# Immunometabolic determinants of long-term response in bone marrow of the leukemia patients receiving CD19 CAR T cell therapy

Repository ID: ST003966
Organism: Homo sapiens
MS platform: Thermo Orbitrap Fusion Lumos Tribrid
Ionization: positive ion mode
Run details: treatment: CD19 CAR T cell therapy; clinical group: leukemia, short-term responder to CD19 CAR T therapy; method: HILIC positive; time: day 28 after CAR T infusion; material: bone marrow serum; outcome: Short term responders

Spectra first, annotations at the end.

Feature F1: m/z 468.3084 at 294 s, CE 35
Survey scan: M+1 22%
top (over 60%): 184.073 [C5H15NO4P+]
high (25 to 60%): 104.107 [C5H14NO+]
mid (5 to 25%): 468.308 [C22H47NO7P+ (precursor)],125.000 [C2H6O4P+],86.096 [C5H12N+]
low (up to 5%): 60.081 [C3H10N+]
Feature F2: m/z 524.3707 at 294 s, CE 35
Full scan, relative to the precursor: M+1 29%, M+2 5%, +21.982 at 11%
top (over 60%): 184.073 [C5H15NO4P+],104.107 [C5H14NO+]
high (25 to 60%): 185.077,105.110
mid (5 to 25%): 186.078,125.000 [C2H6O4P+],87.099,86.096 [C5H12N+],60.081 [C3H10N+]
low (up to 5%): 385.273
Feature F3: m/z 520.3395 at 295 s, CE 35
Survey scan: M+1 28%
top (over 60%): 184.073 [C5H15NO4P+]
high (25 to 60%): 104.107 [C5H14NO+]
mid (5 to 25%): 185.077,124.999 [C2H6O4P+],105.110,86.096 [C5H12N+],60.081 [C3H10N+]
low (up to 5%): 87.099
Feature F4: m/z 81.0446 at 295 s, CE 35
top (over 60%): 81.044 [C4H5N2+ (precursor)],54.034 [C3H4N+ (loss of HCN)]
high (25 to 60%): 53.038
mid (5 to 25%): 69.981,62.088,41.038 [C3H5+ (loss of CN2)],40.018 [C2H2N+ (loss of C2H3N)]
Feature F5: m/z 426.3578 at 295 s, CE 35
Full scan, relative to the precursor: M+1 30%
top (over 60%): 85.028 [C4H5O2+]
mid (5 to 25%): 426.357 [C25H48NO4+ (precursor)],60.080 [C3H10N+]
low (up to 5%): 178.032,144.101
Feature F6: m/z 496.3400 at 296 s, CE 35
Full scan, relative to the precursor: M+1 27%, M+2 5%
top (over 60%): 184.073 [C5H15NO4P+]
high (25 to 60%): 104.107 [C5H14NO+]
mid (5 to 25%): 496.339 [C24H51NO7P+ (precursor)],125.000 [C2H6O4P+],86.096 [C5H12N+]
low (up to 5%): 60.081 [C3H10N+]
Feature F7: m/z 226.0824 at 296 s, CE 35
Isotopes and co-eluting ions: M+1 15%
top (over 60%): 112.050 [C4H6N3O+]
mid (5 to 25%): 95.024 [C4H3N2O+],81.070 [C6H9+]
low (up to 5%): 95.085 [C7H11+],69.044,55.054 [C4H7+]
Feature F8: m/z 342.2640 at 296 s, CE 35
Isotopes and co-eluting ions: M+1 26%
top (over 60%): 85.028 [C4H5O2+]
mid (5 to 25%): 342.263 [C19H36NO4+ (precursor)],60.081 [C3H10N+]

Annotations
F1 (468.3084): Level 3: LPC 14:0 | C22H46NO7P | [M+H]+.
F2 (524.3707): LPC 18:0, C26H54NO7P, [M+H]+; lysophosphatidylcholine by its class-specific fragments. Branching and the place of the chain on the backbone are not determined.
F3 (520.3395): LPC 18:2, C26H50NO7P, [M+H]+; lysophosphatidylcholine by its class-specific fragments.
F4 (81.0446): Ion formula C4H5N2+; adduct and structure open. May be an in-source fragment.
F5 (426.3578): Ion formula C25H48NO4+; adduct and structure open.
F6 (496.3400): Lipid: LPC 16:0 (C24H50NO7P, [M+H]+).
F7 (226.0824): Ion formula C9H12N3O4+; adduct and structure open.
F8 (342.2640): Ion formula C19H36NO4+; adduct and structure open.
